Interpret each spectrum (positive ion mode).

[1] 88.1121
abundant [over 33%]: 43.055 [C3H7+ (C2H7N lost)] 46.066 [C2H8N+ (C3H6 lost)]
less abundant [8 to 33%]: 41.039 [C3H5+ (C2H9N lost)] 44.050 [C2H6N+ (C3H8 lost)] 60.081 [C3H10N+ (C2H4 lost)] 88.112 [C5H14N+ (precursor)]
low abundance [up to 8%]: 55.956
Call: Ion formula probably C5H14N+.

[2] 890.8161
abundant [over 33%]: 890.814 [C56H108NO6+ (precursor)]
low abundance [up to 8%]: 177.163 [C13H21+] 279.224 567.522 575.502 [C37H67O4+] 577.518 [C37H69O4+] 578.521 592.555 593.536 600.508 603.533 [C39H71O4+] 604.518 606.284 617.545 618.536 631.564 [C41H75O4+] 633.544 [C40H73O5+] 881.580
Call: Ion formula C56H108NO6+; adduct and structure open. Likely class: Glycerolipids.

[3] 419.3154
abundant [over 33%]: 57.070 [C4H9+] 71.085 [C5H11+] 85.101 [C6H13+] 149.023 [C8H5O3+]
less abundant [8 to 33%]: 43.055 [C3H7+]
low abundance [up to 8%]: 41.039 86.105 127.149 [C9H19+] 150.025
Call: Neutral formula C26H42O4 ([M+H]+); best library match Bis(3,5,5-trimethylhexyl) phthalate, SMILES O(CCC(C)CC(C)(C)C)C(=O)c1ccccc1C(=O)OCCC(C)CC(C)(C)C. No standard was run, so an isomer is possible.

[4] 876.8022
abundant [over 33%]: 577.519 [C37H69O4+] 603.535 [C39H71O4+]
less abundant [8 to 33%]: 578.522 876.801 [C55H106NO6+ (precursor)]
low abundance [up to 8%]: 604.537
Call: triacylglycerol; TG 52:2; C55H102O6; [M+NH4]+.

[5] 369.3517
abundant [over 33%]: 81.070 [C6H9+] 83.085 [C6H11+] 97.101 [C7H13+] 109.101 [C8H13+] 133.100 135.118 147.117 [C11H15+] 161.132 [C12H17+] 369.350 [C27H45+ (precursor)]
less abundant [8 to 33%]: 69.069 [C5H9+] 71.085 [C5H11+] 95.085 [C7H11+] 111.116 [C8H15+] 119.085 [C9H11+] 137.132 [C10H17+] 189.164 [C14H21+] 233.224 259.241 [C19H31+]
Call: Ion formula C27H45+; adduct and structure open. Likely class: Steroids and steroid derivatives.

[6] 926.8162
abundant [over 33%]: 603.535 [C39H71O4+] 627.533 [C41H71O4+] 629.551 [C41H73O4+] 653.550 [C43H73O4+] 909.786 [C59H105O6+ (NH3 lost)] 926.814 [C59H108NO6+ (precursor)]
less abundant [8 to 33%]: 83.086 [C6H11+] 289.249 315.262 577.522 [C40H67NO+•] 599.501 [C39H67O4+] 601.520 [C39H69O4+] 604.538 625.517 [C41H69O4+] 628.539 [C41H72O4+•] 631.561 910.789
low abundance [up to 8%]: 341.302
Call: Ion formula C59H108NO6+; adduct and structure open. Likely class: Glycerolipids.

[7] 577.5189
abundant [over 33%]: 577.517 [C37H69O4+ (precursor)]
less abundant [8 to 33%]: 71.086 [C5H11+] 83.086 [C6H11+]
low abundance [up to 8%]: 55.054 [C4H7+] 57.070 [C4H9+] 59.048 [C3H7O+] 67.054 [C5H7+] 69.070 [C5H9+] 81.069 [C6H9+] 85.101 [C6H13+] 95.087 97.101 [C7H13+] 109.101 [C8H13+] 111.118 [C8H15+] 123.117 [C9H15+] 135.115 239.239 265.252 [C18H33O+]
Call: Ion formula C37H69O4+; adduct and structure open.

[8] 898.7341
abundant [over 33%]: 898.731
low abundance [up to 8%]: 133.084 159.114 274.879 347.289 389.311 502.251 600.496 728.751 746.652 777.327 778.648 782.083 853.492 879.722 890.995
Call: No annotation.

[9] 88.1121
abundant [over 33%]: 41.039 [C3H5+ (C2H9N lost)] 43.055 [C3H7+ (C2H7N lost)] 46.066 [C2H8N+ (C3H6 lost)]
less abundant [8 to 33%]: 44.050 [C2H6N+ (C3H8 lost)] 60.081 [C3H10N+ (C2H4 lost)] 88.112 [C5H14N+ (precursor)]
low abundance [up to 8%]: 44.021 55.935 58.065 [C3H8N+ (C2H6 lost)] 59.932
Call: Ion formula probably C5H14N+. Likely class: Organonitrogen compounds.

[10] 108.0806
abundant [over 33%]: 108.081 [C7H10N+ (precursor)]
less abundant [8 to 33%]: 41.039 [C3H5+ (C4H5N lost)] 65.039 [C5H5+ (C2H5N lost)] 67.055 92.050 [C6H6N+ (CH4 lost)]
low abundance [up to 8%]: 66.047 78.030 79.054 [C6H7+ (CH3N lost)] 80.049 [C5H6N+ (C2H4 lost)] 81.056 81.069 93.057 [C6H7N+•] 106.064
Call: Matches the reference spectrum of 2,6-Dimethylpyridine. Formula C7H9N, ion [M+H]+, structure Cc1cccc(C)n1. Stereochemistry is not determined.

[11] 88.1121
abundant [over 33%]: 41.039 [C3H5+ (C2H9N lost)] 43.055 [C3H7+ (C2H7N lost)] 46.066 [C2H8N+ (C3H6 lost)]
less abundant [8 to 33%]: 44.050 [C2H6N+ (C3H8 lost)] 88.112 [C5H14N+ (precursor)]
low abundance [up to 8%]: 55.935 58.065 60.081 [C3H10N+ (C2H4 lost)]
Call: Ion formula probably C5H14N+. Likely class: Organonitrogen compounds.

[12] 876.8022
abundant [over 33%]: 577.520 [C37H69O4+] 603.535 [C39H71O4+]
less abundant [8 to 33%]: 578.522 876.802 [C55H106NO6+ (precursor)]
low abundance [up to 8%]: 604.538
Call: Lipid: TG 52:2 (C55H102O6, [M+NH4]+).

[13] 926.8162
abundant [over 33%]: 603.535 [C39H71O4+] 627.532 [C41H71O4+] 909.795 926.811 [C59H108NO6+ (precursor)]
less abundant [8 to 33%]: 265.252 [C18H33O+] 289.253 [C20H33O+] 315.266 577.518 [C37H69O4+] 601.513 625.519 [C41H69O4+] 629.551 [C41H73O4+] 653.548 [C43H73O4+] 654.556 [C43H74O4+•] 910.790
low abundance [up to 8%]: 95.085 [C7H11+] 339.292 [C24H37N+•] 578.524 604.540
Call: Level 3: TG 56:5 | C59H104O6 | [M+NH4]+. Only the total of carbons and double bonds is known.

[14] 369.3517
abundant [over 33%]: 107.086 [C8H11+] 109.100 [C8H13+] 135.117 [C10H15+] 147.117 [C11H15+] 161.133 [C12H17+] 369.352 [C27H45+ (precursor)]
less abundant [8 to 33%]: 71.086 [C5H11+] 95.086 [C7H11+] 97.100 [C7H13+] 111.115 121.100 [C9H13+] 123.117 [C9H15+] 163.146 175.149 217.196 [C16H25+] 233.227 [C17H29+] 243.210 [C18H27+] 247.242 [C18H31+]
Call: Ion formula C27H45+; adduct and structure open. Likely class: Steroids and steroid derivatives.

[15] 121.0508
abundant [over 33%]: 94.040 [C4H4N3+ (HCN lost)] 121.051 [C5H5N4+ (precursor)]
less abundant [8 to 33%]: 67.029 [C3H3N2+ (C2H2N2 lost)]
low abundance [up to 8%]: 43.029 52.019 [C3H2N+ (C2H3N3 lost)] 69.045
Call: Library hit: Purine; C5H4N4; [M+H]+; c1ncc2nc[nH]c2n1.

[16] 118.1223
abundant [over 33%]: 44.050 [C2H6N+ (C4H10O lost)] 59.073 72.081 [C4H10N+ (C2H6O lost)] 100.112 [C6H14N+ (H2O lost)]
less abundant [8 to 33%]: 45.034 [C2H5O+ (C4H11N lost)] 58.066 [C3H8N+ (C3H8O lost)] 67.935 71.929 72.937 74.096 [C4H12N+ (C2H4O lost)] 76.933 118.122 [C6H16NO+ (precursor)]
low abundance [up to 8%]: 55.934 68.942 73.937 85.936 89.937 100.931
Call: Formula C6H15NO, ion [M+H]+. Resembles N,N-Diethylethanolamine (C(C)N(CC)CCO) but not peak for peak; possibly an isomer. Compound class: Organic nitrogen compounds > Organonitrogen compounds.

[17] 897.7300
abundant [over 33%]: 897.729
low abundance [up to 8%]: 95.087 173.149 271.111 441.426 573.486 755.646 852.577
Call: No confident match or formula.

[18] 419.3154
abundant [over 33%]: 57.070 [C4H9+] 71.086 [C5H11+] 85.102 [C6H13+] 149.023 [C8H5O3+]
less abundant [8 to 33%]: 43.055 [C3H7+]
Call: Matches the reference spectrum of Bis(3,5,5-trimethylhexyl) phthalate. Formula C26H42O4, ion [M+H]+, structure CC(C)(C)CC(C)CCOC(=O)c1ccccc1C(=O)OCCC(C)CC(C)(C)C. Regioisomers cannot be ruled out by MS2.

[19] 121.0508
abundant [over 33%]: 94.040 [C4H4N3+ (HCN lost)] 121.051 [C5H5N4+ (precursor)]
less abundant [8 to 33%]: 67.030 [C3H3N2+ (C2H2N2 lost)]
low abundance [up to 8%]: 43.030 52.018 [C3H2N+ (C2H3N3 lost)]
Call: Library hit: Purine; C5H4N4; [M+H]+; c1nc2cncnc2[nH]1.

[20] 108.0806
abundant [over 33%]: 108.081 [C7H10N+ (precursor)]
less abundant [8 to 33%]: 41.039 [C3H5+ (C4H5N lost)] 65.038 [C5H5+ (C2H5N lost)] 67.054 [C5H7+ (C2H3N lost)] 80.050 [C5H6N+ (C2H4 lost)] 92.051
low abundance [up to 8%]: 42.035 [C2H4N+ (C5H6 lost)] 53.039 66.046 79.055 81.056 81.071 91.055 93.057
Call: [M+H]+ of 2,6-Dimethylpyridine (C7H9N); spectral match. c1(C)cccc(C)n1 No standard was run, so an isomer is possible. Compound class: Organoheterocyclic compounds > Pyridines and derivatives.

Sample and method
Sample origin: Homo sapiens
Instrument: 6545 Q-TOF LC/MS
Sample metadata: dose: 30 uL injection
Title: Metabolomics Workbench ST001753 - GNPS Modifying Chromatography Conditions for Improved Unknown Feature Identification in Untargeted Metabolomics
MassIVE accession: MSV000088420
